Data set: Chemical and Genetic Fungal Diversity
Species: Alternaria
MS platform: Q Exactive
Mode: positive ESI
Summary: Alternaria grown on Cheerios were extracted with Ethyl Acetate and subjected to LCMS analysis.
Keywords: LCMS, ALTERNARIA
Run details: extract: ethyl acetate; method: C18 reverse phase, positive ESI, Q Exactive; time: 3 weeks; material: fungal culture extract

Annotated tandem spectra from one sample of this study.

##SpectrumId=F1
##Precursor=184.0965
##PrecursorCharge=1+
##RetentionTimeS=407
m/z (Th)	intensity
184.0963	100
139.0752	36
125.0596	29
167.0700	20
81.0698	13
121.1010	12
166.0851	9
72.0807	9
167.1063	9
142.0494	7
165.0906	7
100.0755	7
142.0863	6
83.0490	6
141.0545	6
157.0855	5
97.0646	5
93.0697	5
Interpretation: Fragments: 139.0752 C8H11O2+, 125.0596 C7H9O2+. C9H14NO3+; most likely C9H13NO3 as [M+H]+. No structure assigned. Confidence 0.92.
Ranked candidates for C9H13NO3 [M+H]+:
  3-Aipta, CC(=O)C1=C(O)C(C(C)C)NC1=O, p=0.20
  other, p=0.80

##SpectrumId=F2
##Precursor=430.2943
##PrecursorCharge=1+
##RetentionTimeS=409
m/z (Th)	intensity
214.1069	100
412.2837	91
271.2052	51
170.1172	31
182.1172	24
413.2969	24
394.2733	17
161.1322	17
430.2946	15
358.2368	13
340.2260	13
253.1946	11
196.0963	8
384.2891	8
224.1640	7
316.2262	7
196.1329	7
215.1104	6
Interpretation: Losses: H2O (water) to 412.2837. Level 3: C26H39NO4 | [M+H]+ | CCC(C)c1c(O)c(C(=O)C2C3C(C)CC(C)CC3C=CC2C2(C)OC2C)c(O)n1C or isomer

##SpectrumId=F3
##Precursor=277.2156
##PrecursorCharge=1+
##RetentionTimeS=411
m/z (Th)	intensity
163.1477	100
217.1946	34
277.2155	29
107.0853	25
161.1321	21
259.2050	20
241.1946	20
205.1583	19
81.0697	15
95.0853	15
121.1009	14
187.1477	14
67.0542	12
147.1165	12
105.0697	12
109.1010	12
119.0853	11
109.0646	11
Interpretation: Assigned ions: 217.1946 C16H25+, 163.1477 C12H19+, 161.1321 C12H17+, 107.0853 C8H11+. The ion is C18H29O2+. Confidence 1.00.

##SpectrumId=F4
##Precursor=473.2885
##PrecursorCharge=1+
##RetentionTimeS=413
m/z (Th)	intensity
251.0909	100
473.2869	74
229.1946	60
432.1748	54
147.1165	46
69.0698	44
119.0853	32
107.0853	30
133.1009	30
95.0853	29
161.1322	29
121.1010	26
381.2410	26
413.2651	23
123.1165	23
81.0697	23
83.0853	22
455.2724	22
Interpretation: Fragment formulas: 251.0909 C13H15O5+, 229.1946 C17H25+. The ion is C28H41O6+. Confidence 0.99.
Ranked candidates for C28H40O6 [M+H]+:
  Macrocarpal E, CC(C)CC(c1c(O)c(C=O)c(O)c(C=O)c1O)C1CCC(C)C2=CC(C(C)(C)O)CCC21C, p=0.19
  CC(C)CC(=O)c1c(O)c(C=O)c(O)c(CC2(C)CC3C(C2)C(C)(O)CCC2C3C2(C)C)c1O, p=0.10
  CC(C)CC(=O)c1c(O)c(C=O)c(O)c(CC2(C)CCC3C2=CC(C(C)(C)O)CCC3C)c1O, p=0.06
  C=C1CCC(Cc2c(O)c(C=O)c(O)c(C(=O)CC(C)C)c2O)C2(C)CCC(C(C)(C)O)CC12, p=0.06
  CC(C)CC(=O)c1c(O)c(C=O)c(O)c(CC2(C)CCC3C2C2C(CCC3(C)O)C2(C)C)c1O, p=0.04
  other, p=0.55

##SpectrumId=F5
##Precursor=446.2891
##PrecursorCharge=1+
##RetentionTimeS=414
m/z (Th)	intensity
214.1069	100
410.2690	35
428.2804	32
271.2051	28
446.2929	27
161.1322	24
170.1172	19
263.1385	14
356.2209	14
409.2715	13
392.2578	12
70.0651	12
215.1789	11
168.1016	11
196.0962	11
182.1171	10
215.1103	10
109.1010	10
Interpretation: Fragments: 428.2804 C26H38NO4+, 410.2690 C26H36NO3+, 271.2051 C19H27O+, 214.1069 C10H16NO4+, 170.1172 C9H16NO2+, 161.1322 C12H17+. C26H40NO5+; most likely C26H39NO5 as [M+H]+. No structure assigned. Confidence 0.73.

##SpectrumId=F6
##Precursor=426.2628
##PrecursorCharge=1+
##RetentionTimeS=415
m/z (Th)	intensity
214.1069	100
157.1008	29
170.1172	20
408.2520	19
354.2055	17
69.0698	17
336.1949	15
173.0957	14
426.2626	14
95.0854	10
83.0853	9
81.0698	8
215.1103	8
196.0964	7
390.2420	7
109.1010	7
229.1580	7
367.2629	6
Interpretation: The ion is C26H36NO4+. Confidence 1.00.

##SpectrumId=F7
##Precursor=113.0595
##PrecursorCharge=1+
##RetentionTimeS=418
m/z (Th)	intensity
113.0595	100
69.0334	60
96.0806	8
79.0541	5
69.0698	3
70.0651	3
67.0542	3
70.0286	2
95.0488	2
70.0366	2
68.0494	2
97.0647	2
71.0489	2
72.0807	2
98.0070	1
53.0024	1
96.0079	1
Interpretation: Main product ions: 69.0698 C5H9+, 69.0334 C4H5O+. The ion is C6H9O2+. Confidence 1.00.
Ranked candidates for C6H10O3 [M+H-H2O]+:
  (Hydroxyethyl)methacrylate, C=C(C)C(=O)OCCO, p=0.39
  other, p=0.61

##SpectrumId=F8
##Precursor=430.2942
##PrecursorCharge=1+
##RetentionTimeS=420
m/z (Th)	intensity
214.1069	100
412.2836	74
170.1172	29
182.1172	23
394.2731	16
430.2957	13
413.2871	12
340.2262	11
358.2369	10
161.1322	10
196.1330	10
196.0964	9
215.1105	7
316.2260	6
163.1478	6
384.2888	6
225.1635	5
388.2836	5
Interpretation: Fragments: 412.2836 C26H38NO3+, 214.1069 C10H16NO4+, 182.1172 C10H16NO2+, 170.1172 C9H16NO2+. Level 2: C26H39NO4 | [M+H]+ | C12C=CC(C3(C)OC3C)C(C(=O)c3c(O)c(C(C)CC)n(C)c3O)C1C(C)CC(C)C2
